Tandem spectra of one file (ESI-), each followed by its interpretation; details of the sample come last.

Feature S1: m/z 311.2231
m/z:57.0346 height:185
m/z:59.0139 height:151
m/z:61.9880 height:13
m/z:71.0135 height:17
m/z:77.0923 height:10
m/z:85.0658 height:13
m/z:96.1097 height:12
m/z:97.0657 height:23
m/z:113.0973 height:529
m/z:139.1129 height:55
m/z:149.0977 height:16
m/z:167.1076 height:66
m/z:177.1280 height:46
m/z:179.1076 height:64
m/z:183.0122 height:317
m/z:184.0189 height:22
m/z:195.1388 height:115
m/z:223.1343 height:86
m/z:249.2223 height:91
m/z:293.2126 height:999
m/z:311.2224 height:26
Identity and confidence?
Likely formula C18H32O4 ([M-H]-, ion C18H31O4-). Energy setting: 27.5.
Fragment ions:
- 311.2224 C18H31O4- (precursor)
- 293.2126 C18H29O3-
- 249.2223 C17H29O-
- 223.1343 C13H19O3-
- 195.1388 C12H19O2-
- 179.1076 C11H15O2-
- 177.1280 C12H17O-
- 167.1076 C10H15O2-
- 139.1129 C9H15O-
- 113.0973 C7H13O-
- 59.0139 C2H3O2-
- 57.0346 C3H5O-

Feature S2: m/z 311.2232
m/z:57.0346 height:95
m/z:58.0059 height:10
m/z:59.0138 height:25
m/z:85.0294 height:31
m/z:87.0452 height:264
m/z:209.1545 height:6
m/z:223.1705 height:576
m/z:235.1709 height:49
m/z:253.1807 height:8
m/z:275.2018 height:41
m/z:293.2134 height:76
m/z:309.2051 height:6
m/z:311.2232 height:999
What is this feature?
Ion formula C18H31O4-; adduct and structure open. Class: Fatty Acyls. Energy setting: 27.5.
Fragment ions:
- 311.2232 C18H31O4- (precursor)
- 275.2018 C18H27O2-
- 235.1709 C15H23O2-
- 223.1705 C14H23O2-
- 87.0452 C4H7O2-
- 85.0294 C4H5O2-
- 59.0138 C2H3O2-
- 57.0346 C3H5O-

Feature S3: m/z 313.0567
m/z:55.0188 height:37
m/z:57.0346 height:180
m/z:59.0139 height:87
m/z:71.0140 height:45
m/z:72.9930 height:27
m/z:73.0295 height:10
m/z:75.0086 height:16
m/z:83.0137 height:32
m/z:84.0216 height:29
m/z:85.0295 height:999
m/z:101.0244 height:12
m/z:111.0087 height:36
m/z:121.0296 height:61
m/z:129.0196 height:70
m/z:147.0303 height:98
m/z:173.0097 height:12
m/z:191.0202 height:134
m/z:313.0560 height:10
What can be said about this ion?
Likely formula C13H14O9 ([M-H]-, ion C13H13O9-). Class: Organooxygen compounds. Energy setting: 27.5.
Fragment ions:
- 313.0560 C13H13O9- (precursor)
- 191.0202 C6H7O7-
- 147.0303 C5H7O5-
- 129.0196 C5H5O4-
- 121.0296 C7H5O2-
- 85.0295 C4H5O2-
- 71.0140 C3H3O2-
- 59.0139 C2H3O2-
- 57.0346 C3H5O-
Possible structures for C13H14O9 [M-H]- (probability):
- 2-benzoyloxy-3,4,5-trihydroxyhexanedioic acid, O=C(OC(C(=O)O)C(O)C(O)C(O)C(=O)O)c1ccccc1: 46%
- other: 54%

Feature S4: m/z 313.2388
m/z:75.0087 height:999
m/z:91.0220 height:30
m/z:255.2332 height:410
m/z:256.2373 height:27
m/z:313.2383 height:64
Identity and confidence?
Likely formula C18H34O4 ([M-H]-, ion C18H33O4-). Energy setting: 27.5.
Fragment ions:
- 313.2383 C18H33O4- (precursor)
- 255.2332 C16H31O2-
- 75.0087 C2H3O3-
Possible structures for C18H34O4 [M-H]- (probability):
- 2-hexadecanoyloxyacetic acid, CCCCCCCCCCCCCCCC(=O)OCC(=O)O: 31%
- other: 69%

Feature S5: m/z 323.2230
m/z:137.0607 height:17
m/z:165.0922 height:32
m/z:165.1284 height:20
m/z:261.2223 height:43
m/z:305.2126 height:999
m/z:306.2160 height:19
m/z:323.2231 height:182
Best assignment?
Likely formula C19H32O4 ([M-H]-, ion C19H31O4-). Energy setting: 27.5.
Fragment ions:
- 323.2231 C19H31O4- (precursor)
- 305.2126 C19H29O3-
- 261.2223 C18H29O-
Possible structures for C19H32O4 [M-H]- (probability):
- CCCCCC=CCC1C(O)CC(=O)C1CCCCCC(=O)O: 16%
- CCCCCC=CCC1C2CC(OO2)C1CCCCCC(=O)O: 13%
- 5-butyl-2-(7-carboxyheptyl)cyclohex-3-ene-1-carboxylic acid, CCCCC1C=CC(CCCCCCCC(=O)O)C(C(=O)O)C1: 9%
- O=C(O)CCCCCCCC1=C(CCCCCCCC(=O)O)C1 (in silico): 4%
- other: 58%

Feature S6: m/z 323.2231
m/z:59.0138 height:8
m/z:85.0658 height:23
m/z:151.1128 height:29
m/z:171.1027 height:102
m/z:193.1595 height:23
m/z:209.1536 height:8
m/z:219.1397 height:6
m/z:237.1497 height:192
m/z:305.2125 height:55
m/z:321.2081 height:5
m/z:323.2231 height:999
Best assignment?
Likely formula C19H32O4 ([M-H]-, ion C19H31O4-). Energy setting: 27.5.
Fragment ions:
- 323.2231 C19H31O4- (precursor)
- 305.2125 C19H29O3-
- 237.1497 C14H21O3-
- 209.1536 C13H21O2-
- 193.1595 C13H21O-
- 171.1027 C9H15O3-
- 151.1128 C10H15O-
- 85.0658 C5H9O-
- 59.0138 C2H3O2-

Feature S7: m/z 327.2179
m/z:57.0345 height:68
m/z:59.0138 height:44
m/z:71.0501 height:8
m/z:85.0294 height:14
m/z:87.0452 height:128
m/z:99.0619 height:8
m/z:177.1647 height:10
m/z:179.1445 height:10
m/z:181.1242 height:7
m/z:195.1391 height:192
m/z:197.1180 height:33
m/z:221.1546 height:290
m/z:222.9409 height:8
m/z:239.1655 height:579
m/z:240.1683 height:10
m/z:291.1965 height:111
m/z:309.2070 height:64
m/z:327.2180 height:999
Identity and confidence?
Ion formula C18H31O5-; adduct and structure open. Energy setting: 27.5.
Fragment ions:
- 327.2180 C18H31O5- (precursor)
- 309.2070 C18H29O4-
- 291.1965 C18H27O3-
- 239.1655 C14H23O3-
- 221.1546 C14H21O2-
- 197.1180 C11H17O3-
- 195.1391 C12H19O2-
- 87.0452 C4H7O2-
- 59.0138 C2H3O2-
- 57.0345 C3H5O-

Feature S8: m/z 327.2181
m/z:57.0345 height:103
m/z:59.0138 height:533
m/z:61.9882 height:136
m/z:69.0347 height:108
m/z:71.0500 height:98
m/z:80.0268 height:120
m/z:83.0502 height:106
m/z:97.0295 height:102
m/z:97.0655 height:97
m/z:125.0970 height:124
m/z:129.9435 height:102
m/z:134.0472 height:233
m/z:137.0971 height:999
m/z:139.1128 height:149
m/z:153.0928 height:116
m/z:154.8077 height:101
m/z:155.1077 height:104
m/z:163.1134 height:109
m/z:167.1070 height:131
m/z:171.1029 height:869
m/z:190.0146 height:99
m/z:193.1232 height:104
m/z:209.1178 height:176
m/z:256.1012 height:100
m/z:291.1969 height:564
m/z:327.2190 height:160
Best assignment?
Ion formula C18H31O5-; adduct and structure open. Energy setting: 27.5.
Fragment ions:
- 327.2190 C18H31O5- (precursor)
- 291.1969 C18H27O3-
- 209.1178 C12H17O3-
- 193.1232 C12H17O2-
- 171.1029 C9H15O3-
- 167.1070 C10H15O2-
- 163.1134 C11H15O-
- 155.1077 C9H15O2-
- 153.0928 C9H13O2-
- 139.1128 C9H15O-
- 137.0971 C9H13O-
- 125.0970 C8H13O-
- 97.0655 C6H9O-
- 97.0295 C5H5O2-
- 83.0502 C5H7O-
- 80.0268 C5H4O-•
- 71.0500 C4H7O-
- 69.0347 C4H5O-
- 59.0138 C2H3O2-
- 57.0345 C3H5O-

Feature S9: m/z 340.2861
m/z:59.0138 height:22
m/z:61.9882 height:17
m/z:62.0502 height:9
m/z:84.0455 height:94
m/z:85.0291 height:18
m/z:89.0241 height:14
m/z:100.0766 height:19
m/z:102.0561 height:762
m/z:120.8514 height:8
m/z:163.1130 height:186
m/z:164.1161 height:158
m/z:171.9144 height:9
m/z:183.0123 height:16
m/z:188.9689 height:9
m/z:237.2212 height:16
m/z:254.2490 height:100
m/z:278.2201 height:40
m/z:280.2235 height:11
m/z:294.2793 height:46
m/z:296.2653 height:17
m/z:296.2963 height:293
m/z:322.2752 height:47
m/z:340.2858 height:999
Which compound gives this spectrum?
Ion formula C20H38NO3-; adduct and structure open. Energy setting: 27.5.
Fragment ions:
- 340.2858 C20H38NO3- (precursor)
- 322.2752 C20H36NO2-
- 296.2963 C19H38NO-
- 294.2793 C19H36NO-
- 254.2490 C16H32NO-
- 163.1130 C11H15O-
- 102.0561 C4H8NO2-
- 84.0455 C4H6NO-

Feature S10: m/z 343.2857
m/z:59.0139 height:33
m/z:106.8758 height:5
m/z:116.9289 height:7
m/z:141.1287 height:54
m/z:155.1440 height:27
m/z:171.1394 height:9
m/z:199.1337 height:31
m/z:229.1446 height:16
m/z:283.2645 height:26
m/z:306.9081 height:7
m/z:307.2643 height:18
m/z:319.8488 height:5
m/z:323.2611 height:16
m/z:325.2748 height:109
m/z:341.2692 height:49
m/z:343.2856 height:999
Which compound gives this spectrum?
Ion formula C20H39O4-; adduct and structure open. Class: Fatty Acyls. Energy setting: 27.5.
Fragment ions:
- 343.2856 C20H39O4- (precursor)
- 325.2748 C20H37O3-
- 307.2643 C20H35O2-
- 283.2645 C18H35O2-
- 229.1446 C12H21O4-
- 199.1337 C11H19O3-
- 171.1394 C10H19O2-
- 155.1440 C10H19O-
- 141.1287 C9H17O-
- 59.0139 C2H3O2-

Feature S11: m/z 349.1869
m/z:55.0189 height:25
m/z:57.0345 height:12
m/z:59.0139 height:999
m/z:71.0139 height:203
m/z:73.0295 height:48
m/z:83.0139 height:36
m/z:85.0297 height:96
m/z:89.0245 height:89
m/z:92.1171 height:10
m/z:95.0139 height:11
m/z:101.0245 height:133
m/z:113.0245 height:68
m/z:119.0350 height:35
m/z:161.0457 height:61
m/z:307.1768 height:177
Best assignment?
Ion formula C16H29O8-; adduct and structure open. Class: Fatty Acyls. Energy setting: 27.5.
Fragment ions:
- 307.1768 C14H27O7-
- 161.0457 C6H9O5-
- 113.0245 C5H5O3-
- 101.0245 C4H5O3-
- 89.0245 C3H5O3-
- 85.0297 C4H5O2-
- 73.0295 C3H5O2-
- 71.0139 C3H3O2-
- 59.0139 C2H3O2-

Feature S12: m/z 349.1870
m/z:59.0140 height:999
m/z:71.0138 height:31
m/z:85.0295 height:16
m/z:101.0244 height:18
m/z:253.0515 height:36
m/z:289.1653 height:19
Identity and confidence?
Ion formula C16H29O8-; adduct and structure open. Class: Fatty Acyls. Energy setting: 27.5.
Fragment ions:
- 59.0140 C2H3O2-

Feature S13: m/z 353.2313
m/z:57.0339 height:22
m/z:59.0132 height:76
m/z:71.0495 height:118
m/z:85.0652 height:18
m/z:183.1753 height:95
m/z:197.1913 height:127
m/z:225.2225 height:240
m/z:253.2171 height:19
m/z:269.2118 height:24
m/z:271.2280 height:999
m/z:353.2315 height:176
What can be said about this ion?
Unknown. Energy setting: 27.5.

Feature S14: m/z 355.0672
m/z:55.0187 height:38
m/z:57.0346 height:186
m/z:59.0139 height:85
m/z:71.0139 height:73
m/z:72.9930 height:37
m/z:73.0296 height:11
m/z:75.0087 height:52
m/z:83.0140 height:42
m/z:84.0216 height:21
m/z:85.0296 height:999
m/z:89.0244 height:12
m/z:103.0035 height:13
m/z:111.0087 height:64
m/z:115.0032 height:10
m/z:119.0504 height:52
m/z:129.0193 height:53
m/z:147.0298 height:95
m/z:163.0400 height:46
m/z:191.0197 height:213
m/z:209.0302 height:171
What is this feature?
Formula C15H16O10, ion [M-H]-. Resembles Coumaroyl + C6H9O8 (O=C(C=Cc1ccc(O)cc1)OC(C(=O)O)C(O)C(O)C(O)C(=O)O) but not peak for peak; possibly an isomer. (Organooxygen compounds). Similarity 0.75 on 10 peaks. Energy setting: 27.5.
Fragment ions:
- 209.0302 C6H9O8-
- 191.0197 C6H7O7-
- 163.0400 C9H7O3-
- 147.0298 C5H7O5-
- 111.0087 C5H3O3-
- 89.0244 C3H5O3-
- 85.0296 C4H5O2-
- 75.0087 C2H3O3-
- 71.0139 C3H3O2-
- 59.0139 C2H3O2-

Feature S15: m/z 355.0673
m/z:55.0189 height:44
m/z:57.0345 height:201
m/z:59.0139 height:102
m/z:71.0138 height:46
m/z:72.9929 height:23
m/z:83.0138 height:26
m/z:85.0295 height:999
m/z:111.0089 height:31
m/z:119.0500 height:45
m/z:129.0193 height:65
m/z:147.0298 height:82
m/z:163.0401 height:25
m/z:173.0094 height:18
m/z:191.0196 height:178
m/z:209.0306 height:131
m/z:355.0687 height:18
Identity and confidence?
C15H16O10, [M-H]-: Coumaroyl + C6H9O8 or an isomer (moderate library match). O=C(C=Cc1ccc(O)cc1)OC(C(=O)O)C(O)C(O)C(O)C(=O)O. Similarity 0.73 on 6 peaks. Energy setting: 27.5.
Fragment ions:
- 355.0687 C15H15O10- (precursor)
- 209.0306 C6H9O8-
- 191.0196 C6H7O7-
- 147.0298 C5H7O5-
- 129.0193 C5H5O4-
- 119.0500 C8H7O-
- 85.0295 C4H5O2-

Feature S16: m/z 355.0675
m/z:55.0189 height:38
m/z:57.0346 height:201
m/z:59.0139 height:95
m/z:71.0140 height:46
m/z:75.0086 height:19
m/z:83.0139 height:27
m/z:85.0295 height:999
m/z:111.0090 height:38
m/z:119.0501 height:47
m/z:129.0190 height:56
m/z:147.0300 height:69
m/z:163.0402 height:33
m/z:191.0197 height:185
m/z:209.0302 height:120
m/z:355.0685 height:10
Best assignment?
[M-H]- of C15H16O10. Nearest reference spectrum Coumaroyl + C6H9O8, O=C(C=Cc1ccc(O)cc1)OC(C(=O)O)C(O)C(O)C(O)C(=O)O; the fit is partial, so an isomer is as likely. (Organooxygen compounds). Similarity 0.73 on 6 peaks. Energy setting: 27.5.
Fragment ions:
- 355.0685 C15H15O10- (precursor)
- 209.0302 C6H9O8-
- 191.0197 C6H7O7-
- 147.0300 C5H7O5-
- 129.0190 C5H5O4-
- 119.0501 C8H7O-
- 85.0295 C4H5O2-

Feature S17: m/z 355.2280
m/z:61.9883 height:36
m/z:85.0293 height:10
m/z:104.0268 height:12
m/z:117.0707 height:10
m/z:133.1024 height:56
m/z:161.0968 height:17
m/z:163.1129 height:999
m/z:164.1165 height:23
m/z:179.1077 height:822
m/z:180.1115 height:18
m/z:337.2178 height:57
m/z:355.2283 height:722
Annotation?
Likely formula C23H32O3 ([M-H]-, ion C23H31O3-). Energy setting: 27.5.
Fragment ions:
- 355.2283 C23H31O3- (precursor)
- 337.2178 C23H29O2-
- 179.1077 C11H15O2-
- 163.1129 C11H15O-
- 133.1024 C10H13-
Possible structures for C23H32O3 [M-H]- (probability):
- Cc1cc(Cc2cc(C)cc(C(C)(C)CO)c2O)c(O)c(C(C)(C)C)c1 (in silico): 7%
- Cc1cc(Cc2cc(CO)cc(C(C)(C)C)c2O)c(O)c(C(C)(C)C)c1 (in silico): 6%
- other: 87%

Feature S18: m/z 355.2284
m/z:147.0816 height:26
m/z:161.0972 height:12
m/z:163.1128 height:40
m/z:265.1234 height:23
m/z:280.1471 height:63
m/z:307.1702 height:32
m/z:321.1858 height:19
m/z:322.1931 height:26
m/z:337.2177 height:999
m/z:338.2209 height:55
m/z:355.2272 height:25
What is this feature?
Likely formula C23H32O3 ([M-H]-, ion C23H31O3-). Energy setting: 27.5.
Fragment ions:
- 355.2272 C23H31O3- (precursor)
- 337.2177 C23H29O2-
- 163.1128 C11H15O-
Possible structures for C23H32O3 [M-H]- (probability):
- Cc1cc(O)c(C(C)(C)C)cc1C(O)c1cc(C(C)(C)C)c(O)cc1C (in silico): 15%
- Cc1cc(C(O)c2cc(C)c(O)c(C(C)(C)C)c2)cc(C(C)(C)C)c1O (in silico): 3%
- other: 82%

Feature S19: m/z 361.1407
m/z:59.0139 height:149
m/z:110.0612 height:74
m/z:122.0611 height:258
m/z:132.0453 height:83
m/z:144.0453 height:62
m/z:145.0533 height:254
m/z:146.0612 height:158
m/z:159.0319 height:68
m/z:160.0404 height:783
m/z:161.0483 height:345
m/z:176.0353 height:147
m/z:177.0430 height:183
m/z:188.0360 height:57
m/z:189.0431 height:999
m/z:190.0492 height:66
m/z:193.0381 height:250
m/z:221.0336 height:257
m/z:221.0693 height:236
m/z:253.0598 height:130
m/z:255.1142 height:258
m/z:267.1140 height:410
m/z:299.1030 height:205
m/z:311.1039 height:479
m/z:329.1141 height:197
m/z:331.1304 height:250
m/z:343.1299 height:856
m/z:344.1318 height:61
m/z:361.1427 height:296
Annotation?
Likely formula C18H22N2O6 ([M-H]-, ion C18H21N2O6-). Energy setting: 27.5.
Fragment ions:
- 361.1427 C18H21N2O6- (precursor)
- 343.1299 C18H19N2O5-
- 331.1304 C17H19N2O5-
- 329.1141 C17H17N2O5-
- 311.1039 C17H15N2O4-
- 299.1030 C16H15N2O4-
- 267.1140 C16H15N2O2-
- 255.1142 C15H15N2O2-
- 253.0598 C11H11NO6-•
- 221.0693 C11H11NO4-•
- 221.0336 C10H7NO5-•
- 193.0381 C9H7NO4-•
- 189.0431 C10H7NO3-•
- 188.0360 C10H6NO3-
- 177.0430 C9H7NO3-•
- 176.0353 C9H6NO3-
- 161.0483 C9H7NO2-•
- 160.0404 C9H6NO2-
- 146.0612 C9H8NO-
- 145.0533 C9H7NO-•
- 144.0453 C9H6NO-
- 132.0453 C8H6NO-
- 122.0611 C7H8NO-
- 110.0612 C6H8NO-
- 59.0139 C2H3O2-

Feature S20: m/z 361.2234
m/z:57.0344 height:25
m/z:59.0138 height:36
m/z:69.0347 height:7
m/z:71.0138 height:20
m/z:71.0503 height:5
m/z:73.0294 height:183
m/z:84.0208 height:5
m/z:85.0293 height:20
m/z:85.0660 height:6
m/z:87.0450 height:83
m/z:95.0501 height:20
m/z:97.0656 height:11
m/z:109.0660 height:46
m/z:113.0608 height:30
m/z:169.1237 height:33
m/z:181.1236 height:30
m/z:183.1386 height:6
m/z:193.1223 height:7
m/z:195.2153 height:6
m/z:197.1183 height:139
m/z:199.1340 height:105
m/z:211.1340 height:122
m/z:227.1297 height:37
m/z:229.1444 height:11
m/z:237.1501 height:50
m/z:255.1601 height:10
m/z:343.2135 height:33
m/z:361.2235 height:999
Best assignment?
Likely formula C18H34O7 ([M-H]-, ion C18H33O7-). Energy setting: 27.5.
Fragment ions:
- 361.2235 C18H33O7- (precursor)
- 343.2135 C18H31O6-
- 255.1601 C14H23O4-
- 229.1444 C12H21O4-
- 211.1340 C12H19O3-
- 199.1340 C11H19O3-
- 197.1183 C11H17O3-
- 181.1236 C11H17O2-
- 169.1237 C10H17O2-
- 113.0608 C6H9O2-
- 109.0660 C7H9O-
- 97.0656 C6H9O-
- 95.0501 C6H7O-
- 87.0450 C4H7O2-
- 85.0293 C4H5O2-
- 73.0294 C3H5O2-
- 71.0138 C3H3O2-
- 59.0138 C2H3O2-
- 57.0344 C3H5O-

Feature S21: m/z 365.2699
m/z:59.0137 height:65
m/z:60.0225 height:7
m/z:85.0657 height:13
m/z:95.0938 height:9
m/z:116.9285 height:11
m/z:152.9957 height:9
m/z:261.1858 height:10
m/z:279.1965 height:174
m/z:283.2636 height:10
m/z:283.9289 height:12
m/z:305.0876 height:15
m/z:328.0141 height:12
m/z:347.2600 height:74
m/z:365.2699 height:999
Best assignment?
Ion formula C22H37O4-; adduct and structure open. Energy setting: 27.5.
Fragment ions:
- 365.2699 C22H37O4- (precursor)
- 347.2600 C22H35O3-
- 283.2636 C18H35O2-
- 279.1965 C17H27O3-
- 261.1858 C17H25O2-
- 85.0657 C5H9O-
- 59.0137 C2H3O2-

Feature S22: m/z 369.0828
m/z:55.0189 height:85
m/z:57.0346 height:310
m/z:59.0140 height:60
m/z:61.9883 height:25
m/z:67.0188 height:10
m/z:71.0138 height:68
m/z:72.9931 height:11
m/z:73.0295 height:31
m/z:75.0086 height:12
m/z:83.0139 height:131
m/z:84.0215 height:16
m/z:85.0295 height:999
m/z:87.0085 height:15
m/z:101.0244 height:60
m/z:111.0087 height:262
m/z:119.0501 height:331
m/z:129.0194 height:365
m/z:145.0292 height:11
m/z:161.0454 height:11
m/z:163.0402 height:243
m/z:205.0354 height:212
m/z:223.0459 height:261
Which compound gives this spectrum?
Ion formula C16H17O10-; adduct and structure open. Energy setting: 27.5.
Fragment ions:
- 223.0459 C7H11O8-
- 205.0354 C7H9O7-
- 163.0402 C9H7O3-
- 129.0194 C5H5O4-
- 119.0501 C8H7O-
- 111.0087 C5H3O3-
- 101.0244 C4H5O3-
- 85.0295 C4H5O2-
- 83.0139 C4H3O2-
- 71.0138 C3H3O2-
- 59.0140 C2H3O2-
- 57.0346 C3H5O-
- 55.0189 C3H3O-

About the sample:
Study organism: Glycine max
Instrument: Q Exactive
Title: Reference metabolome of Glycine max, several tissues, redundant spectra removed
